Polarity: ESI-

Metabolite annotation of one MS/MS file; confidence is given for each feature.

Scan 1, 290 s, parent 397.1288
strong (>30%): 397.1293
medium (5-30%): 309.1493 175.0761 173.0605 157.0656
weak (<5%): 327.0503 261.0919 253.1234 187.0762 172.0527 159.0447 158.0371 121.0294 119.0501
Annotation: C22H21O7-; most likely C22H22O7 as [M-H]-. No structure assigned. Estimated probability 0.94.
Peak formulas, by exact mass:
m/z 119.0501 C8H7O-
m/z 121.0294 C7H5O2-
m/z 157.0656 C11H9O-
m/z 158.0371 C10H6O2-•
m/z 159.0447 C10H7O2-
m/z 172.0527 C11H8O2-•
m/z 173.0605 C11H9O2-
m/z 175.0761 C11H11O2-
m/z 187.0762 C12H11O2-
m/z 253.1234 C17H17O2- (loss of C5H4O5)
m/z 261.0919 C18H13O2- (loss of C4H8O5)
m/z 309.1493 C20H21O3- (loss of C2O4)
m/z 327.0503 C17H11O7- (loss of C5H10)
m/z 397.1293 precursor

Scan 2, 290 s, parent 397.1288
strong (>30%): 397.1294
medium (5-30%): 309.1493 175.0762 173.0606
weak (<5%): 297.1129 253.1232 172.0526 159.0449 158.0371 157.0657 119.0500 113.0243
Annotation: C22H21O7-; most likely C22H22O7 as [M-H]-. No structure assigned. Estimated probability 0.92.
Peak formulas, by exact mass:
m/z 113.0243 C5H5O3-
m/z 119.0500 C8H7O-
m/z 157.0657 C11H9O-
m/z 158.0371 C10H6O2-•
m/z 159.0449 C10H7O2-
m/z 172.0526 C11H8O2-•
m/z 173.0606 C11H9O2-
m/z 175.0762 C11H11O2-
m/z 253.1232 C17H17O2- (loss of C5H4O5)
m/z 297.1129 C18H17O4- (loss of C4H4O3)
m/z 309.1493 C20H21O3- (loss of C2O4)
m/z 397.1294 precursor

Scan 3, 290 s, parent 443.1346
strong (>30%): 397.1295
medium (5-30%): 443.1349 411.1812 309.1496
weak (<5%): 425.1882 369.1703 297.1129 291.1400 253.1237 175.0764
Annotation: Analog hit: Dehydroaustinol | C=C1C2(C=CC(=O)OC2(C)C)CCC2(C)C13OC14C(=O)OC(C)(C(=C)C12C(=O)OC4C)C3O | [M+HCOO]- | delta -58.0419 | -C3H6O. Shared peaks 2, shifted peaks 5. Formula C22H22O7, [M+HCOO]-. Treat the relationship as a lead only.
Peak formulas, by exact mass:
m/z 175.0764 C11H11O2-
m/z 253.1237 C17H17O2- (loss of C6H6O7)
m/z 291.1400 C20H19O2- (loss of C3H4O7)
m/z 297.1129 C18H17O4- (loss of C5H6O5)
m/z 309.1496 C20H21O3- (loss of C3H2O6)
m/z 397.1295 C22H21O7- (loss of CH2O2)
m/z 443.1349 precursor

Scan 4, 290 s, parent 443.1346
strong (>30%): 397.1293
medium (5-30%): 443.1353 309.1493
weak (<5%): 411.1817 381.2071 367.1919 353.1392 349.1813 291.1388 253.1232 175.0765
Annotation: Ion formula C23H23O9-; adduct and structure open. Estimated probability 1.00.
Peak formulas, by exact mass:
m/z 309.1493 C20H21O3- (loss of C3H2O6)
m/z 397.1293 C22H21O7- (loss of CH2O2)
m/z 443.1353 precursor

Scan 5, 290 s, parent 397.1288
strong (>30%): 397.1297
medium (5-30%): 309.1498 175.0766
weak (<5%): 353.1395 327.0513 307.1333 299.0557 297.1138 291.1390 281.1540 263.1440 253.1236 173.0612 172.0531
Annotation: Ion formula C22H21O7-; adduct and structure open. Estimated probability 0.98.
Peak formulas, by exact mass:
m/z 172.0531 C11H8O2-•
m/z 173.0612 C11H9O2-
m/z 175.0766 C11H11O2-
m/z 253.1236 C17H17O2- (loss of C5H4O5)
m/z 263.1440 C19H19O- (loss of C3H2O6)
m/z 281.1540 C19H21O2- (loss of C3O5)
m/z 291.1390 C20H19O2- (loss of C2H2O5)
m/z 297.1138 C18H17O4- (loss of C4H4O3)
m/z 299.0557 C16H11O6- (loss of C6H10O)
m/z 307.1333 C20H19O3- (loss of C2H2O4)
m/z 309.1498 C20H21O3- (loss of C2O4)
m/z 327.0513 C17H11O7- (loss of C5H10)
m/z 353.1395 C21H21O5- (loss of CO2)
m/z 397.1297 precursor

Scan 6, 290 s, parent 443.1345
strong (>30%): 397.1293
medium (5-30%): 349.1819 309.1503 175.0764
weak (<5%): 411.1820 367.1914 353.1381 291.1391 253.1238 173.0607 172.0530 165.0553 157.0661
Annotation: Ion formula C23H23O9-; adduct and structure open. Estimated probability 1.00.
Peak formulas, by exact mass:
m/z 173.0607 C11H9O2-
m/z 175.0764 C11H11O2-
m/z 253.1238 C17H17O2- (loss of C6H6O7)
m/z 309.1503 C20H21O3- (loss of C3H2O6)
m/z 397.1293 C22H21O7- (loss of CH2O2)

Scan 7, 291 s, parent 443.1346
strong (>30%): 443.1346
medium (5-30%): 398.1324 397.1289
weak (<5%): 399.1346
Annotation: Ion formula C23H23O9-; adduct and structure open. Estimated probability 0.97.
Peak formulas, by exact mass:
m/z 397.1289 C22H21O7- (loss of CH2O2)
m/z 443.1346 precursor

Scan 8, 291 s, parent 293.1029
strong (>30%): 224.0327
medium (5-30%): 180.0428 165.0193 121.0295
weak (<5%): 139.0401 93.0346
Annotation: Ion formula C15H17O6-; adduct and structure open. Class: Benzene and substituted derivatives. Estimated probability 1.00.
Peak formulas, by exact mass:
m/z 121.0295 C7H5O2- (loss of C8H12O4)
m/z 139.0401 C7H7O3- (loss of C8H10O3)
m/z 165.0193 C8H5O4- (loss of C7H12O2)
m/z 180.0428 C9H8O4-•
m/z 224.0327 C10H8O6-•

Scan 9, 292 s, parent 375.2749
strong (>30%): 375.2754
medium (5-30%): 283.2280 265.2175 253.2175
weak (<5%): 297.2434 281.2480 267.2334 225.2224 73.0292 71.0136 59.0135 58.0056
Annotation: Ion formula C20H39O6-; adduct and structure open. Estimated probability 0.99.
Peak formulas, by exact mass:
m/z 59.0135 C2H3O2-
m/z 71.0136 C3H3O2-
m/z 73.0292 C3H5O2-
m/z 225.2224 C15H29O- (loss of C5H10O5)
m/z 253.2175 C16H29O2- (loss of C4H10O4)
m/z 265.2175 C17H29O2- (loss of C3H10O4)
m/z 267.2334 C17H31O2- (loss of C3H8O4)
m/z 281.2480 C18H33O2- (loss of C2H6O4)
m/z 283.2280 C17H31O3- (loss of C3H8O3)
m/z 297.2434 C18H33O3- (loss of C2H6O3)
m/z 375.2754 precursor

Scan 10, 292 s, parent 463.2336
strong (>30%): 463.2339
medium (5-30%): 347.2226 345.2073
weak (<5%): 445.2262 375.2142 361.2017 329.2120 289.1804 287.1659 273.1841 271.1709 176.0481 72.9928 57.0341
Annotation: Ion formula C25H35O8-; adduct and structure open. Estimated probability 1.00.
Peak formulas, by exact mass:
m/z 57.0341 C3H5O-
m/z 72.9928 C2HO3-
m/z 176.0481 C10H8O3-•
m/z 271.1709 C18H23O2- (loss of C7H12O6)
m/z 287.1659 C18H23O3- (loss of C7H12O5)
m/z 289.1804 C18H25O3- (loss of C7H10O5)
m/z 329.2120 C21H29O3- (loss of C4H6O5)
m/z 345.2073 C21H29O4- (loss of C4H6O4)
m/z 347.2226 C21H31O4- (loss of C4H4O4)
m/z 361.2017 C21H29O5- (loss of C4H6O3)
m/z 463.2339 precursor

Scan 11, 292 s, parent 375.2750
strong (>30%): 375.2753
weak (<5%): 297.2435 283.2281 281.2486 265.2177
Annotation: C20H39O6-; most likely C20H40O6 as [M-H]-. No structure assigned. Class: Fatty Acyls. Estimated probability 0.93.
Peak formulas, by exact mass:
m/z 265.2177 C17H29O2- (loss of C3H10O4)
m/z 281.2486 C18H33O2- (loss of C2H6O4)
m/z 283.2281 C17H31O3- (loss of C3H8O3)
m/z 297.2435 C18H33O3- (loss of C2H6O3)
m/z 375.2753 precursor

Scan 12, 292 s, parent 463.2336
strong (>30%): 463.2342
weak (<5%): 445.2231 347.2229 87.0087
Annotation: C25H35O8-; most likely C25H36O8 as [M-H]-. No structure assigned. Estimated probability 0.91.
Peak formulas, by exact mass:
m/z 87.0087 C3H3O3-
m/z 347.2229 C21H31O4- (loss of C4H4O4)
m/z 445.2231 C25H33O7- (loss of H2O)
m/z 463.2342 precursor
Chance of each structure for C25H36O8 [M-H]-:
0.15 Erinacine G, CC(C)C(=O)CCC1(C)CCC2(C)C(CC=C3C(O)C4(O)COC5OC2C3C5(O)C4O)C1=O
0.85 other

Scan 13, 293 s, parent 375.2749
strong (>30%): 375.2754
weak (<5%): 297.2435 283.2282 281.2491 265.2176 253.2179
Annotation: Ion formula C20H39O6-; adduct and structure open. Class: Fatty Acyls. Estimated probability 1.00.
Peak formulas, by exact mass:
m/z 253.2179 C16H29O2- (loss of C4H10O4)
m/z 265.2176 C17H29O2- (loss of C3H10O4)
m/z 281.2491 C18H33O2- (loss of C2H6O4)
m/z 283.2282 C17H31O3- (loss of C3H8O3)
m/z 297.2435 C18H33O3- (loss of C2H6O3)
m/z 375.2754 precursor

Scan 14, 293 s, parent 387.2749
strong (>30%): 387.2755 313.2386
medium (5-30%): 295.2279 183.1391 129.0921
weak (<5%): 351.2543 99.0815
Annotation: Ion formula C21H39O6-; adduct and structure open. Class: Fatty Acyls. Estimated probability 1.00.
Peak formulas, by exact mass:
m/z 99.0815 C6H11O-
m/z 129.0921 C7H13O2-
m/z 183.1391 C11H19O2-
m/z 295.2279 C18H31O3- (loss of C3H8O3)
m/z 313.2386 C18H33O4- (loss of C3H6O2)
m/z 351.2543 C21H35O4- (loss of 2 H2O)
m/z 387.2755 precursor

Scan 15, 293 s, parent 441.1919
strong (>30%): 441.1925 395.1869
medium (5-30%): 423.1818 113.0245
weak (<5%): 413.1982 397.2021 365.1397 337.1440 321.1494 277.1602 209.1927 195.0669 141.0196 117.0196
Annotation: Ion formula C25H29O7-; adduct and structure open. Estimated probability 1.00.
Peak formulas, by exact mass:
m/z 113.0245 C5H5O3-
m/z 395.1869 C24H27O5- (loss of CH2O2)
m/z 397.2021 C24H29O5- (loss of CO2)
m/z 423.1818 C25H27O6- (loss of H2O)
m/z 441.1925 precursor

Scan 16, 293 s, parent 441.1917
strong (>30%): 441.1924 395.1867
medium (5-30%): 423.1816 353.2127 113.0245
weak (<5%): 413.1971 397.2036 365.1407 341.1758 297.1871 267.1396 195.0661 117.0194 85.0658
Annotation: Ion formula C25H29O7-; adduct and structure open. Estimated probability 1.00.
Peak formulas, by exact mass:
m/z 85.0658 C5H9O-
m/z 113.0245 C5H5O3-
m/z 117.0194 C4H5O4-
m/z 341.1758 C21H25O4- (loss of C4H4O3)
m/z 353.2127 C23H29O3- (loss of C2O4)
m/z 395.1867 C24H27O5- (loss of CH2O2)
m/z 413.1971 C24H29O6- (loss of CO)
m/z 423.1816 C25H27O6- (loss of H2O)
m/z 441.1924 precursor

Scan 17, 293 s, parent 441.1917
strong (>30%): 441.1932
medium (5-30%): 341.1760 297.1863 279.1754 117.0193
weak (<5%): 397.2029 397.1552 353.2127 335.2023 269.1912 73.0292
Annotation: Ion formula C25H29O7-; adduct and structure open. Estimated probability 1.00.
Peak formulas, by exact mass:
m/z 73.0292 C3H5O2-
m/z 117.0193 C4H5O4-
m/z 269.1912 C19H25O- (loss of C6H4O6)
m/z 279.1754 C20H23O- (loss of C5H6O6)
m/z 297.1863 C20H25O2- (loss of C5H4O5)
m/z 335.2023 C23H27O2- (loss of C2H2O5)
m/z 341.1760 C21H25O4- (loss of C4H4O3)
m/z 353.2127 C23H29O3- (loss of C2O4)
m/z 397.2029 C24H29O5- (loss of CO2)
m/z 441.1932 precursor

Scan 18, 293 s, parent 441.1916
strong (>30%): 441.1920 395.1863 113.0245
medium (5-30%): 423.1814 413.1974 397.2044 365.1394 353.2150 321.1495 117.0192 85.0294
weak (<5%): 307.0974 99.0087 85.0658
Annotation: Ion formula C25H29O7-; adduct and structure open. Estimated probability 1.00.
Peak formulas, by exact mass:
m/z 85.0294 C4H5O2-
m/z 85.0658 C5H9O-
m/z 99.0087 C4H3O3-
m/z 113.0245 C5H5O3-
m/z 117.0192 C4H5O4-
m/z 307.0974 C19H15O4- (loss of C6H14O3)
m/z 321.1495 C21H21O3- (loss of C4H8O4)
m/z 365.1394 C22H21O5- (loss of C3H8O2)
m/z 395.1863 C24H27O5- (loss of CH2O2)
m/z 413.1974 C24H29O6- (loss of CO)
m/z 423.1814 C25H27O6- (loss of H2O)
m/z 441.1920 precursor

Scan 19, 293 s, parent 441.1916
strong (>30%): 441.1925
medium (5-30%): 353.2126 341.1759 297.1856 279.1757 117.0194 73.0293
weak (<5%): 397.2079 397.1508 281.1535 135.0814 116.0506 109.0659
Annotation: Ion formula C25H29O7-; adduct and structure open. Estimated probability 1.00.
Peak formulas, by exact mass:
m/z 73.0293 C3H5O2-
m/z 109.0659 C7H9O-
m/z 117.0194 C4H5O4-
m/z 135.0814 C9H11O-
m/z 279.1757 C20H23O- (loss of C5H6O6)
m/z 297.1856 C20H25O2- (loss of C5H4O5)
m/z 341.1759 C21H25O4- (loss of C4H4O3)
m/z 353.2126 C23H29O3- (loss of C2O4)
m/z 441.1925 precursor

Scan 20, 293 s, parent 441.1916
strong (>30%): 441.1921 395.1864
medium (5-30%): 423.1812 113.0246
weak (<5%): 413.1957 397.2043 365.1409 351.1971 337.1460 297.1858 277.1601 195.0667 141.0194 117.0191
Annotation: Ion formula C25H29O7-; adduct and structure open. Estimated probability 1.00.
Peak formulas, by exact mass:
m/z 113.0246 C5H5O3-
m/z 395.1864 C24H27O5- (loss of CH2O2)
m/z 423.1812 C25H27O6- (loss of H2O)
m/z 441.1921 precursor
